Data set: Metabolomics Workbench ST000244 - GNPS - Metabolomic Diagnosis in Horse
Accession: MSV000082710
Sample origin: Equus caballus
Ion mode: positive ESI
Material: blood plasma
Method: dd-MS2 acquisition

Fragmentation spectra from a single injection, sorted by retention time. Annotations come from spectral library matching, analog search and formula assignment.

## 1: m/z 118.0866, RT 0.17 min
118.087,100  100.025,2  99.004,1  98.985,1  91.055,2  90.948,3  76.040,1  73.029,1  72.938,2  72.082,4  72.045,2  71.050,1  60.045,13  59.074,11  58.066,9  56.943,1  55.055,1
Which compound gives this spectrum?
Ion formula C5H12NO2+; adduct and structure open. Confidence 0.98.
Peak assignments: 55.055: C4H7+ loss of CH5NO2; 58.066: C3H8N+ loss of C2H4O2; 60.045: C2H6NO+ loss of C3H6O; 71.050: C4H7O+ loss of CH5NO; 72.045: C3H6NO+ loss of C2H6O; 72.082: C4H10N+ loss of CH2O2; 73.029: C3H5O2+ loss of C2H7N; 76.040: C2H6NO2+ loss of C3H6; 118.087: C5H12NO2+ precursor

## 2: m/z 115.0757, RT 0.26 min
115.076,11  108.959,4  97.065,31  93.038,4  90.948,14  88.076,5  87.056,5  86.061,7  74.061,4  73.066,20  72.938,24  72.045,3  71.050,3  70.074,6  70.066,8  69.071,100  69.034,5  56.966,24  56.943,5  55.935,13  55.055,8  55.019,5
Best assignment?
Likely formula C6H10O2 ([M+H]+, ion C6H11O2+). Class: Lactones. Confidence 0.98.
Peak assignments: 55.019: C3H3O+ loss of C3H8O; 55.055: C4H7+ loss of C2H4O2; 69.034: C4H5O+ loss of C2H6O; 69.071: C5H9+ loss of CH2O2; 73.066: C4H9O+ loss of C2H2O; 97.065: C6H9O+ loss of H2O; 115.076: C6H11O2+ precursor
Possible structures for C6H10O2 [M+H]+ (probability): 5-Hexanolide, CC1CCCC(=O)O1 (0.08); Caprolactone, O=C1CCCCCO1 (0.07); none of these (0.85)

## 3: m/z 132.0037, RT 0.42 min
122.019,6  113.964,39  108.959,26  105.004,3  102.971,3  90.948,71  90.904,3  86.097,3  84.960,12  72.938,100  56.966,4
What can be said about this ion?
No annotation.

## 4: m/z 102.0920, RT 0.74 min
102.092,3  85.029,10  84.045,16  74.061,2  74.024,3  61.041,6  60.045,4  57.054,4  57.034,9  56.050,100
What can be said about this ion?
Ion formula C5H12NO+; adduct and structure open. Confidence 1.00.
Peak assignments: 56.050: C3H6N+ loss of C2H6O; 57.034: C3H5O+ loss of C2H7N; 60.045: C2H6NO+ loss of C3H6; 102.092: C5H12NO+ precursor

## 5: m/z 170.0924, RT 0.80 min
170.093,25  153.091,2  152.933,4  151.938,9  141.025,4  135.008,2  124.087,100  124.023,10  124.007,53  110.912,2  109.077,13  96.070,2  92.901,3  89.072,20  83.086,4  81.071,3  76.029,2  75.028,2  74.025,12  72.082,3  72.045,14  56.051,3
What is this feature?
Likely formula C7H11N3O2 ([M+H]+, ion C7H12N3O2+). Confidence 0.96.
Peak assignments: 72.045: C3H6NO+ loss of C4H6N2O; 74.025: C2H4NO2+ loss of C5H8N2; 83.086: C6H11+ loss of CHN3O2; 89.072: C3H9N2O+ loss of C4H3NO; 109.077: C6H9N2+ loss of CH3NO2; 124.087: C6H10N3+ loss of CH2O2; 170.093: C7H12N3O2+ precursor
Possible structures for C7H11N3O2 [M+H]+ (probability): 1-Methyl-L-histidine, Cn1cnc(CC(N)C(=O)O)c1 (0.13); N-Methylhistidine, CNC(Cc1cnc[nH]1)C(=O)O (0.06); none of these (0.81)

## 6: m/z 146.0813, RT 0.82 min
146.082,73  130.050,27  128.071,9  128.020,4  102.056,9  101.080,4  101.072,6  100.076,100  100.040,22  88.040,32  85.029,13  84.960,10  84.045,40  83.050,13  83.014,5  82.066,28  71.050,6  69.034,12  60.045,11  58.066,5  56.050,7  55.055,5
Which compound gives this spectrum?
Ion formula C6H12NO3+; adduct and structure open. Confidence 0.99.
Peak assignments: 55.055: C4H7+ loss of C2H5NO3; 56.050: C3H6N+ loss of C3H6O3; 58.066: C3H8N+ loss of C3H4O3; 60.045: C2H6NO+ loss of C4H6O2; 69.034: C4H5O+ loss of C2H7NO2; 71.050: C4H7O+ loss of C2H5NO2; 82.066: C5H8N+ loss of CH2O2 + H2O; 83.014: C4H3O2+ loss of C2H9NO; 83.050: C5H7O+ loss of CH5NO2; 84.045: C4H6NO+ loss of C2H6O2; 85.029: C4H5O2+ loss of C2H7NO; 88.040: C3H6NO2+ loss of C3H6O; 100.040: C4H6NO2+ loss of C2H6O; 100.076: C5H10NO+ loss of CH2O2; 102.056: C4H8NO2+ loss of C2H4O; 128.071: C6H10NO2+ loss of H2O; 130.050: C5H8NO3+ loss of CH4; 146.082: C6H12NO3+ precursor

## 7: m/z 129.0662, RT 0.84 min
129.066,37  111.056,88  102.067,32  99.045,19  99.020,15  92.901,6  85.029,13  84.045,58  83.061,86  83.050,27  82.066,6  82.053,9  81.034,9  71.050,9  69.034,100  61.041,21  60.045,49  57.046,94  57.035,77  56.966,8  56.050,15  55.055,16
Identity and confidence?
Likely formula C5H8N2O2 ([M+H]+, ion C5H9N2O2+). Confidence 0.82.
Peak assignments: 55.055: C4H7+ loss of CH2N2O2; 56.050: C3H6N+ loss of C2H3NO2; 57.035: C3H5O+ loss of C2H4N2O; 57.046: C2H5N2+ loss of C3H4O2; 60.045: C2H6NO+ loss of C3H3NO; 69.034: C4H5O+ loss of CH4N2O; 71.050: C4H7O+ loss of CH2N2O; 83.061: C4H7N2+ loss of CH2O2; 84.045: C4H6NO+ loss of CH3NO; 85.029: C4H5O2+ loss of CH4N2; 99.020: C3H3N2O2+ loss of C2H6; 111.056: C5H7N2O+ loss of H2O; 129.066: C5H9N2O2+ precursor

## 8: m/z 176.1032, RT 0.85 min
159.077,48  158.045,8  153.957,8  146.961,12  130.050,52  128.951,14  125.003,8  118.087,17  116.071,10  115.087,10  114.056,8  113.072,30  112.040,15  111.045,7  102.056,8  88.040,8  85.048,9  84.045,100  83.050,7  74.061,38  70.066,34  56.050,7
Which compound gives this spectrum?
Likely formula C6H13N3O3 ([M+H]+, ion C6H14N3O3+). Class: Carboxylic acids and derivatives. Confidence 0.99.
Peak assignments: 56.050: C3H6N+; 70.066: C4H8N+; 74.061: C3H8NO+; 83.050: C5H7O+ loss of CH7N3O2; 84.045: C4H6NO+ loss of C2H8N2O2; 88.040: C3H6NO2+ loss of C3H8N2O; 102.056: C4H8NO2+ loss of C2H6N2O; 112.040: C5H6NO2+ loss of CH8N2O; 113.072: C5H9N2O+ loss of CH5NO2; 114.056: C5H8NO2+ loss of CH6N2O; 115.087: C5H11N2O+ loss of CH3NO2; 116.071: C5H10NO2+ loss of CH4N2O; 118.087: C5H12NO2+ loss of CH2N2O; 130.050: C5H8NO3+ loss of CH6N2; 159.077: C6H11N2O3+ loss of NH3
Possible structures for C6H13N3O3 [M+H]+ (probability): Citrulline, NC(=O)NCCCC(N)C(=O)O (0.28); none of these (0.72)

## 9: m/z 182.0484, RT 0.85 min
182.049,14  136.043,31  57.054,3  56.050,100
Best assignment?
Level 2: methionine sulfone | C5H11NO4S | [M+H]+ | CS(=O)(=O)CCC(N)C(=O)O. Belongs to Organic acids and derivatives > Carboxylic acids and derivatives.
Peak assignments: 56.050: C3H6N+; 136.043: C4H10NO2S+ loss of CH2O2; 182.049: C5H12NO4S+ precursor

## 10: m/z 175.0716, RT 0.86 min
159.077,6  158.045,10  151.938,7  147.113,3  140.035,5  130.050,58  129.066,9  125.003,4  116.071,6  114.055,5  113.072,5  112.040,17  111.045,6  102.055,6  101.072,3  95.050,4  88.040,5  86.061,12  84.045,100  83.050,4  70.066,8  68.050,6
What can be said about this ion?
Ion formula C6H11N2O4+; adduct and structure open. Confidence 1.00.
Peak assignments: 68.050: C4H6N+; 70.066: C4H8N+; 83.050: C5H7O+ loss of CH4N2O3; 84.045: C4H6NO+ loss of C2H5NO3; 86.061: C4H8NO+ loss of C2H3NO3; 88.040: C3H6NO2+ loss of C3H5NO2; 102.055: C4H8NO2+ loss of C2H3NO2; 112.040: C5H6NO2+ loss of CH5NO2; 113.072: C5H9N2O+ loss of CH2O3; 114.055: C5H8NO2+ loss of CH3NO2; 116.071: C5H10NO2+ loss of CHNO2; 129.066: C5H9N2O2+ loss of CH2O2; 130.050: C5H8NO3+ loss of CH3NO; 140.035: C6H6NO3+ loss of H2O + NH3; 158.045: C6H8NO4+ loss of NH3

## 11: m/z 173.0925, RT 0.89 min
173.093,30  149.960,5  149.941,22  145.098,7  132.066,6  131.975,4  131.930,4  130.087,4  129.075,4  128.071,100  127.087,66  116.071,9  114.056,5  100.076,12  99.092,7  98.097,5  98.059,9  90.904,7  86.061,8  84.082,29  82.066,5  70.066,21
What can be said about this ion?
Ion formula C7H13N2O3+; adduct and structure open. Class: Carboxylic acids and derivatives. Confidence 1.00.
Peak assignments: 70.066: C4H8N+; 82.066: C5H8N+ loss of C2H5NO3; 84.082: C5H10N+ loss of C2H3NO3; 86.061: C4H8NO+ loss of C3H5NO2; 98.097: C6H12N+ loss of CHNO3; 99.092: C5H11N2+ loss of C2H2O3; 100.076: C5H10NO+ loss of C2H3NO2; 114.056: C5H8NO2+ loss of C2H5NO; 116.071: C5H10NO2+ loss of C2H3NO; 127.087: C6H11N2O+ loss of CH2O2; 128.071: C6H10NO2+ loss of CH3NO; 132.066: C5H10NO3+ loss of C2H3N; 145.098: C6H13N2O2+ loss of CO; 173.093: C7H13N2O3+ precursor

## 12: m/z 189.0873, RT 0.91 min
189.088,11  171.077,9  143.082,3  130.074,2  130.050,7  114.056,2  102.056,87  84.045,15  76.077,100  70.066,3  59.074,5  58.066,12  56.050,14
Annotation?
Ion formula C7H13N2O4+; adduct and structure open. Class: Carboxylic acids and derivatives. Confidence 0.99.
Peak assignments: 56.050: C3H6N+; 58.066: C3H8N+; 76.077: C3H10NO+; 84.045: C4H6NO+; 102.056: C4H8NO2+ loss of C3H5NO2; 130.050: C5H8NO3+ loss of C2H5NO; 171.077: C7H11N2O3+ loss of H2O; 189.088: C7H13N2O4+ precursor

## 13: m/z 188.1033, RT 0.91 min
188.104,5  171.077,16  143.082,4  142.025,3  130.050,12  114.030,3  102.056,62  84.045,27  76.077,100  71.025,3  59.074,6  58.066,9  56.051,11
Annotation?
Tentative composition C7H14N3O3+. Another ion of the same compound would help confirm this. Confidence 0.56.
Peak assignments: 56.051: C3H6N+; 58.066: C3H8N+; 76.077: C3H10NO+; 84.045: C4H6NO+; 102.056: C4H8NO2+ loss of C3H6N2O; 130.050: C5H8NO3+ loss of C2H6N2; 143.082: C6H11N2O2+ loss of CH3NO; 171.077: C7H11N2O3+ loss of NH3; 188.104: C7H14N3O3+ precursor

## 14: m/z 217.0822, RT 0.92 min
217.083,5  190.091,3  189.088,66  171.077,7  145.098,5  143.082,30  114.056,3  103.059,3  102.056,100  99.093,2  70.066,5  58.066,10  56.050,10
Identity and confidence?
Likely formula C8H12N2O5 ([M+H]+, ion C8H13N2O5+). Class: Carboxylic acids and derivatives. Confidence 0.88.
Peak assignments: 56.050: C3H6N+; 58.066: C3H8N+; 70.066: C4H8N+; 102.056: C4H8NO2+; 143.082: C6H11N2O2+ loss of C2H2O3; 145.098: C6H13N2O2+ loss of C2O3; 171.077: C7H11N2O3+ loss of CH2O2; 189.088: C7H13N2O4+ loss of CO; 217.083: C8H13N2O5+ precursor
Possible structures (probability): 2-[4-(carboxymethyl)-3-oxopiperazin-1-yl]acetic acid, O=C(O)CN1CCN(CC(=O)O)C(=O)C1 as [M+H]+ (0.19); Ethylenediaminetriacetic acid, O=C(O)CNCCN(CC(=O)O)CC(=O)O as [M+H-H2O]+ (0.13); CC(C(=O)O)N1CC(C(=O)O)NCC1=O as [M+H]+ (in silico) (0.03); none of these (0.65)

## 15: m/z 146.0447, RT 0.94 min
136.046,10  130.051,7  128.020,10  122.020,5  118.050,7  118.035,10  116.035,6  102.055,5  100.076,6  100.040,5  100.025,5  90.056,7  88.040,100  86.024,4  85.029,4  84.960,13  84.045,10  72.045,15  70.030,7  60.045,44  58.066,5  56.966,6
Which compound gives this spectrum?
Ion formula C5H8NO4+; adduct and structure open. Possibly formed in the source. Confidence 1.00.
Peak assignments: 58.066: C3H8N+ loss of C2O4; 60.045: C2H6NO+ loss of C3H2O3; 70.030: C3H4NO+ loss of C2H4O3; 72.045: C3H6NO+ loss of C2H2O3; 84.045: C4H6NO+ loss of CH2O3; 85.029: C4H5O2+ loss of CH3NO2; 88.040: C3H6NO2+ loss of C2H2O2; 90.056: C3H8NO2+ loss of C2O2; 100.040: C4H6NO2+ loss of CH2O2; 102.055: C4H8NO2+ loss of CO2; 116.035: C4H6NO3+ loss of CH2O; 118.050: C4H8NO3+ loss of CO

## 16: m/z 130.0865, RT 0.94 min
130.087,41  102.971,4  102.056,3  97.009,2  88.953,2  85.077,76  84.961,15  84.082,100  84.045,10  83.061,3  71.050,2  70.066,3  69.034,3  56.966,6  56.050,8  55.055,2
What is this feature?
Likely formula C6H11NO2 ([M+H]+, ion C6H12NO2+). Class: Carboxylic acids and derivatives. Confidence 0.97.
Peak assignments: 56.050: C3H6N+ loss of C3H6O2; 84.045: C4H6NO+ loss of C2H6O; 84.082: C5H10N+ loss of CH2O2; 130.087: C6H12NO2+ precursor

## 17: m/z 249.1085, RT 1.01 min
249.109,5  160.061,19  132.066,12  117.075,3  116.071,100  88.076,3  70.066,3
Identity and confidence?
Likely formula C9H16N2O6 ([M+H]+, ion C9H17N2O6+). Class: Carboxylic acids and derivatives. Confidence 1.00.
Peak assignments: 116.071: C5H10NO2+; 132.066: C5H10NO3+; 160.061: C6H10NO4+ loss of C3H7NO2; 249.109: C9H17N2O6+ precursor
Possible structures for C9H16N2O6 [M+H]+ (probability): 2-[2-[bis(carboxymethyl)amino]ethyl-methylamino]acetic acid, CN(CCN(CC(=O)O)CC(=O)O)CC(=O)O (0.49); CC(NCCN(CC(=O)O)CC(=O)O)C(=O)O (in silico) (0.06); none of these (0.45)

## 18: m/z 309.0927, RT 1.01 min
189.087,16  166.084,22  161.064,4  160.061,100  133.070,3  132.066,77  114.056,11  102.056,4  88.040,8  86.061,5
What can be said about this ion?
Likely formula C10H16N2O9 ([M+H]+, ion C10H17N2O9+). Class: Carboxylic acids and derivatives. Confidence 0.97.
Peak assignments: 86.061: C4H8NO+; 88.040: C3H6NO2+; 114.056: C5H8NO2+; 132.066: C5H10NO3+; 160.061: C6H10NO4+; 189.087: C7H13N2O4+
Possible structures for C10H16N2O9 [M+H]+ (probability): O=C(O)CN(CC[N+]([O-])(CC(=O)O)CC(=O)O)CC(=O)O (in silico) (0.18); O=C(O)CN(CCN(CC(=O)O)C(O)C(=O)O)CC(=O)O (0.14); none of these (0.68)

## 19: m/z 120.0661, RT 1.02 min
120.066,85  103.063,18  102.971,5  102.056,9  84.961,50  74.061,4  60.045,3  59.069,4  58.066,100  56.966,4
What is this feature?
Ion formula C4H10NO3+; adduct and structure open. Confidence 1.00.
Peak assignments: 58.066: C3H8N+ loss of CH2O3; 102.056: C4H8NO2+ loss of H2O; 120.066: C4H10NO3+ precursor
Possible structures for C4H9NO3 [M+H]+ (probability): 2-hydroxy-N,N-dimethyl-2-oxoethanamine oxide, C[N+](C)([O-])CC(=O)O (in silico) (0.07); 2-[hydroxy(methyl)amino]propanoic acid, CC(C(=O)O)N(C)O (in silico) (0.04); none of these (0.89)

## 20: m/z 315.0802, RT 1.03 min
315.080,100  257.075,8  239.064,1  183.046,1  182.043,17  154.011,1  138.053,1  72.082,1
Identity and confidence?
[M+Na]+ of EDTA (C10H16N2O8); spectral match. O=C(O)CN(CCN(CC(=O)O)CC(=O)O)CC(=O)O Regioisomers cannot be ruled out by MS2. Class: Organic acids and derivatives > Carboxylic acids and derivatives.
Peak assignments: 72.082: C4H10N+; 138.053: C5H9NNaO2+; 154.011: C4H5NNaO4+; 182.043: C6H9NNaO4+; 239.064: C8H12N2NaO5+ loss of C2H4O3; 257.075: C8H14N2NaO6+ loss of C2H2O2; 315.080: C10H16N2NaO8+ precursor

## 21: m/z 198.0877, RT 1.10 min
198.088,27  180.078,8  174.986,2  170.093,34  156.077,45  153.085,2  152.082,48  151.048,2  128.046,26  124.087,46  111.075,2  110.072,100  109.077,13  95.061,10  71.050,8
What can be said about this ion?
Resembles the [M+H]+ spectrum of C4:0 N-Acyl Histidine (CCCC(=O)NC(Cc1c[nH]cn1)C(=O)O, m/z 226.1186); the precursor differs by -C2H4. Formula C8H11N3O3, [M+H]+. The scaffold is a hypothesis.
Peak assignments: 71.050: C4H7O+; 95.061: C5H7N2+; 110.072: C5H8N3+ loss of C3H4O3; 128.046: C4H6N3O2+ loss of C4H6O; 152.082: C7H10N3O+ loss of CH2O2; 156.077: C6H10N3O2+ loss of C2H2O; 180.078: C8H10N3O2+ loss of H2O; 198.088: C8H12N3O3+ precursor

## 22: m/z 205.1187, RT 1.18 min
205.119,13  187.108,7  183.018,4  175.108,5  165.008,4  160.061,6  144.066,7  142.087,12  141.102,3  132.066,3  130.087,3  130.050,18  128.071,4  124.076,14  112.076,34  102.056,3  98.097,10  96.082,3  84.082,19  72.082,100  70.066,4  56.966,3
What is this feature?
Likely formula C8H16N2O4 ([M+H]+, ion C8H17N2O4+). Class: Carboxylic acids and derivatives. Confidence 0.96.
Peak assignments: 70.066: C4H8N+; 72.082: C4H10N+; 84.082: C5H10N+; 98.097: C6H12N+; 112.076: C6H10NO+ loss of C2H7NO3; 124.076: C7H10NO+ loss of CH7NO3; 128.071: C6H10NO2+ loss of C2H7NO2; 130.050: C5H8NO3+ loss of C3H9NO; 142.087: C7H12NO2+ loss of CH5NO2; 144.066: C6H10NO3+ loss of C2H7NO; 160.061: C6H10NO4+ loss of C2H7N; 175.108: C7H15N2O3+ loss of CH2O; 187.108: C8H15N2O3+ loss of H2O; 205.119: C8H17N2O4+ precursor
Possible structures for C8H16N2O4 [M+H]+ (probability): NCCCNC(CCC(=O)O)C(=O)O (0.10); 2-(4-aminobutylamino)butanedioic acid, NCCCCNC(CC(=O)O)C(=O)O (0.03); none of these (0.87)

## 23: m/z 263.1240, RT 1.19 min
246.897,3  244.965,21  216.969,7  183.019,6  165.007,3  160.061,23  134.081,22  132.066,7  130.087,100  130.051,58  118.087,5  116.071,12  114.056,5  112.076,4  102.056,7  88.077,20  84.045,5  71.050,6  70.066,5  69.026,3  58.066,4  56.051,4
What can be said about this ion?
Likely formula C10H18N2O6 ([M+H]+, ion C10H19N2O6+). Class: Carboxylic acids and derivatives. Confidence 0.98.
Peak assignments: 70.066: C4H8N+; 71.050: C4H7O+; 84.045: C4H6NO+; 88.077: C4H10NO+; 102.056: C4H8NO2+; 112.076: C6H10NO+; 114.056: C5H8NO2+; 116.071: C5H10NO2+; 118.087: C5H12NO2+; 130.051: C5H8NO3+; 130.087: C6H12NO2+; 132.066: C5H10NO3+; 134.081: C5H12NO3+; 160.061: C6H10NO4+

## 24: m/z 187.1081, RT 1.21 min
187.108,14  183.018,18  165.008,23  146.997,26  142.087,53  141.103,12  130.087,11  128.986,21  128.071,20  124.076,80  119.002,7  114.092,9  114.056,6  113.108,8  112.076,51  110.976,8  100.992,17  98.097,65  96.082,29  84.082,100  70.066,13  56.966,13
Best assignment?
Ion formula C8H15N2O3+; adduct and structure open. Confidence 1.00.
Peak assignments: 70.066: C4H8N+; 84.082: C5H10N+; 96.082: C6H10N+ loss of C2H5NO3; 98.097: C6H12N+ loss of C2H3NO3; 112.076: C6H10NO+ loss of C2H5NO2; 113.108: C6H13N2+ loss of C2H2O3; 114.056: C5H8NO2+ loss of C3H7NO; 114.092: C6H12NO+ loss of C2H3NO2; 124.076: C7H10NO+ loss of CH5NO2; 128.071: C6H10NO2+ loss of C2H5NO; 130.087: C6H12NO2+ loss of C2H3NO; 141.103: C7H13N2O+ loss of CH2O2; 142.087: C7H12NO2+ loss of CH3NO; 187.108: C8H15N2O3+ precursor
Possible structures (probability): CML - carboxymethyl lysine, NC(CCCCNCC(=O)O)C(=O)O as [M+H-H2O]+ (0.10); 2-(3-amino-2-oxoazepan-1-yl)acetic acid, NC1CCCCN(CC(=O)O)C1=O as [M+H]+ (0.05); N-(1-Carboxymethyl)-lysine, NCCCCC(NCC(=O)O)C(=O)O as [M+H-H2O]+ (0.03); none of these (0.82)

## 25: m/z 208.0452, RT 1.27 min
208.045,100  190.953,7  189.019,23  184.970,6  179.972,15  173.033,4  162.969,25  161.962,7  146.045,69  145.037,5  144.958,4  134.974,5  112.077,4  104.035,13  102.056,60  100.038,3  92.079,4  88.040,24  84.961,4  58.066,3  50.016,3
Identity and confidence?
Ion formula C6H10NO7+; adduct and structure open. Class: Carboxylic acids and derivatives. Confidence 0.96.
Peak assignments: 58.066: C3H8N+; 88.040: C3H6NO2+; 102.056: C4H8NO2+; 104.035: C3H6NO3+; 146.045: C5H8NO4+ loss of CH2O3; 208.045: C6H10NO7+ precursor
Possible structures for C6H10NO7 [M]+ (probability): tris(carboxymethyl)-hydroxyazanium, O=C(O)C[N+](O)(CC(=O)O)CC(=O)O (0.44); none of these (0.56)
